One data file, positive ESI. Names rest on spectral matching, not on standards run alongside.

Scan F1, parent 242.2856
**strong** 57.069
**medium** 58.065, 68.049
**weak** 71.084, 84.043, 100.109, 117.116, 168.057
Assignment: Composition C16H36N+; not identified further. Class: Organonitrogen compounds. RT 3.2 min.
Peaks: 57.069: C4H9+; 58.065: C3H8N+; 71.084: C5H11+

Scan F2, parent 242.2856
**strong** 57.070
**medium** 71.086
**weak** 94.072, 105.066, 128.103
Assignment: Composition C16H36N+; not identified further. Class: Organonitrogen compounds. RT 3.4 min.
Peaks: 57.070: C4H9+; 71.086: C5H11+

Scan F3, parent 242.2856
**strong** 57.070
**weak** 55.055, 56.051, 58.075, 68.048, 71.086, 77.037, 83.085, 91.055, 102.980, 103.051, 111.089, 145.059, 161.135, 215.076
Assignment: Composition C16H36N+; not identified further. Class: Organonitrogen compounds. RT 3.5 min.
Peaks: 55.055: C4H7+; 57.070: C4H9+; 71.086: C5H11+

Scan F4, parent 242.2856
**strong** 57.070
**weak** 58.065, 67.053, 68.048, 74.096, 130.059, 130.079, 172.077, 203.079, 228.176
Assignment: Composition C16H36N+; not identified further. Class: Organonitrogen compounds. RT 3.9 min.
Peaks: 57.070: C4H9+; 58.065: C3H8N+; 74.096: C4H12N+

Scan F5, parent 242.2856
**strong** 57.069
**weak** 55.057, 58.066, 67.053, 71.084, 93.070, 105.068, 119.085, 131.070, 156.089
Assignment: Composition C16H36N+; not identified further. Class: Organonitrogen compounds. RT 3.9 min.
Peaks: 57.069: C4H9+; 58.066: C3H8N+

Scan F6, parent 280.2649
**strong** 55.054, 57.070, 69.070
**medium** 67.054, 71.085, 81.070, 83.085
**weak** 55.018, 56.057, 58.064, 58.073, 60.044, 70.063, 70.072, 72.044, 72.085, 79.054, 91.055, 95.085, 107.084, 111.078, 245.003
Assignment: Composition C18H34NO+; not identified further. RT 4.2 min.
Peaks: 55.018: C3H3O+; 55.054: C4H7+; 57.070: C4H9+; 67.054: C5H7+; 69.070: C5H9+; 71.085: C5H11+; 72.044: C3H6NO+; 79.054: C6H7+; 81.070: C6H9+; 83.085: C6H11+; 95.085: C7H11+; 107.084: C8H11+

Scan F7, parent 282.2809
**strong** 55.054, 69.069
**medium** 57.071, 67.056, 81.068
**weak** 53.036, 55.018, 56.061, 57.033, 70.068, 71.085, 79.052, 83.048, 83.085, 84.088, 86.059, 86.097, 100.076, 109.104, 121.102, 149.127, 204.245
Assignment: Ion C18H36NO+, likely [M+H]+ of C18H35NO; structure open. Class: Fatty Acyls. RT 4.2 min.
Peaks: 55.018: C3H3O+; 55.054: C4H7+; 57.071: C4H9+; 69.069: C5H9+; 71.085: C5H11+; 83.048: C5H7O+; 83.085: C6H11+; 86.059: C4H8NO+; 86.097: C5H12N+; 100.076: C5H10NO+; 121.102: C9H13+

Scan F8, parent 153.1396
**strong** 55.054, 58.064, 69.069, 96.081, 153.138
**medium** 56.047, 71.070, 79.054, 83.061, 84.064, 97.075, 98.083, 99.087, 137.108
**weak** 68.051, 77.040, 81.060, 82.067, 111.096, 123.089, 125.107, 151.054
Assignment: C9H16N2, [M+H]+: 1,8-Diazabicyclo[5.4.0]undec-7-ene or an isomer (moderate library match). C1CCC2=NCCCN2CC1. (Organoheterocyclic compounds / Azepanes). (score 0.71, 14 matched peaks). RT 5.4 min.
Peaks: 55.054: C4H7+ (C5H10N2 lost); 68.051: C4H6N+ (C5H11N lost); 69.069: C5H9+ (C4H8N2 lost); 79.054: C6H7+ (C3H10N2 lost); 83.061: C4H7N2+ (C5H10 lost); 96.081: C6H10N+ (C3H7N lost); 97.075: C5H9N2+ (C4H8 lost); 125.107: C7H13N2+ (C2H4 lost); 137.108: C8H13N2+ (CH4 lost); 153.138: precursor

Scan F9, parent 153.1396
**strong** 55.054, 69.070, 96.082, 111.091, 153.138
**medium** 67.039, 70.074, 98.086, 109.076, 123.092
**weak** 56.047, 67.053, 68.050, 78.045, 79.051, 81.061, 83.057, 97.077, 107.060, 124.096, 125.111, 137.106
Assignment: Composition C9H17N2+; not identified further. RT 5.5 min.
Peaks: 55.054: C4H7+ (C5H10N2 lost); 67.053: C5H7+ (C4H10N2 lost); 68.050: C4H6N+ (C5H11N lost); 69.070: C5H9+ (C4H8N2 lost); 96.082: C6H10N+ (C3H7N lost); 97.077: C5H9N2+ (C4H8 lost); 109.076: C6H9N2+ (C3H8 lost); 111.091: C6H11N2+ (C3H6 lost); 123.092: C7H11N2+ (C2H6 lost); 137.106: C8H13N2+ (CH4 lost); 153.138: precursor

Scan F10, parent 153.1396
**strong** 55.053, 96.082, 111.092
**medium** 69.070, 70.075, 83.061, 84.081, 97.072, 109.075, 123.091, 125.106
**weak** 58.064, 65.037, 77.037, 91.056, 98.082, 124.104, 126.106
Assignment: Formula C9H16N2, ion [M+H]+. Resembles 1,8-Diazabicyclo[5.4.0]undec-7-ene (C1CCC2=NCCCN2CC1) but not peak for peak; possibly an isomer. (Organoheterocyclic compounds / Azepanes). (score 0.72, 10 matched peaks). RT 5.6 min.
Peaks: 55.053: C4H7+ (C5H10N2 lost); 69.070: C5H9+ (C4H8N2 lost); 83.061: C4H7N2+ (C5H10 lost); 96.082: C6H10N+ (C3H7N lost); 109.075: C6H9N2+ (C3H8 lost); 111.092: C6H11N2+ (C3H6 lost); 123.091: C7H11N2+ (C2H6 lost)

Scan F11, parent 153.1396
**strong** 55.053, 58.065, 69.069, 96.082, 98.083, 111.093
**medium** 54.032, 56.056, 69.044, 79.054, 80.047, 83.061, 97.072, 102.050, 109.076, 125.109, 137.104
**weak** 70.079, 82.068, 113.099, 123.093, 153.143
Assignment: [M+H]+ of C9H16N2. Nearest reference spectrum 1,8-Diazabicyclo[5.4.0]undec-7-ene, C1CCC2=NCCCN2CC1; the fit is partial, so an isomer is as likely. Compound class: Organoheterocyclic compounds / Azepanes. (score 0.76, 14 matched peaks). RT 5.6 min.
Peaks: 54.032: C3H4N+ (C6H13N lost); 55.053: C4H7+ (C5H10N2 lost); 69.069: C5H9+ (C4H8N2 lost); 79.054: C6H7+ (C3H10N2 lost); 83.061: C4H7N2+ (C5H10 lost); 96.082: C6H10N+ (C3H7N lost); 109.076: C6H9N2+ (C3H8 lost); 111.093: C6H11N2+ (C3H6 lost); 123.093: C7H11N2+ (C2H6 lost); 125.109: C7H13N2+ (C2H4 lost)

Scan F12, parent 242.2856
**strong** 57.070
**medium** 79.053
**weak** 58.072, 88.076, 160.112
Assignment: Composition C16H36N+; not identified further. Class: Organonitrogen compounds. RT 5.7 min.
Peaks: 57.070: C4H9+

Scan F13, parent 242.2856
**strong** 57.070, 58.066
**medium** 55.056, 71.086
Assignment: Composition C16H36N+; not identified further. Class: Organonitrogen compounds. RT 5.8 min.
Peaks: 57.070: C4H9+; 58.066: C3H8N+; 71.086: C5H11+

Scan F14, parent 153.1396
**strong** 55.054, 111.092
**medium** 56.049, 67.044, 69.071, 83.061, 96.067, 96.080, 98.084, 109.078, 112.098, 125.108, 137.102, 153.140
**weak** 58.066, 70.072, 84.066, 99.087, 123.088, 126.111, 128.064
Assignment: Composition C9H17N2+; not identified further. RT 5.9 min.
Peaks: 55.054: C4H7+ (C5H10N2 lost); 56.049: C3H6N+ (C6H11N lost); 58.066: C3H8N+ (C6H9N lost); 83.061: C4H7N2+ (C5H10 lost); 96.080: C6H10N+ (C3H7N lost); 111.092: C6H11N2+ (C3H6 lost); 125.108: C7H13N2+ (C2H4 lost); 153.140: precursor

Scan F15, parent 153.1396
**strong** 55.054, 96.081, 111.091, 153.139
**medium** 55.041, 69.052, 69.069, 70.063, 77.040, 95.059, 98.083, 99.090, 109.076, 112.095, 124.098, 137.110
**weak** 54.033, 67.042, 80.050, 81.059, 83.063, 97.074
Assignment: Composition C9H17N2+; not identified further. RT 6.0 min.
Peaks: 54.033: C3H4N+ (C6H13N lost); 55.054: C4H7+ (C5H10N2 lost); 69.069: C5H9+ (C4H8N2 lost); 80.050: C5H6N+ (C4H11N lost); 95.059: C5H7N2+ (C4H10 lost); 96.081: C6H10N+ (C3H7N lost); 109.076: C6H9N2+ (C3H8 lost); 111.091: C6H11N2+ (C3H6 lost); 153.139: precursor

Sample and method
Source given for the study: Marine sponges, algae and tunicates
Study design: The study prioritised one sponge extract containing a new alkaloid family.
Method: UPLC-QTOF MS/MS, Agilent 6545
Extract: n-BuOH partition of EtOH extract
Material: marine sponge n-BuOH extract
Project: Marine Specimens Lab
Repository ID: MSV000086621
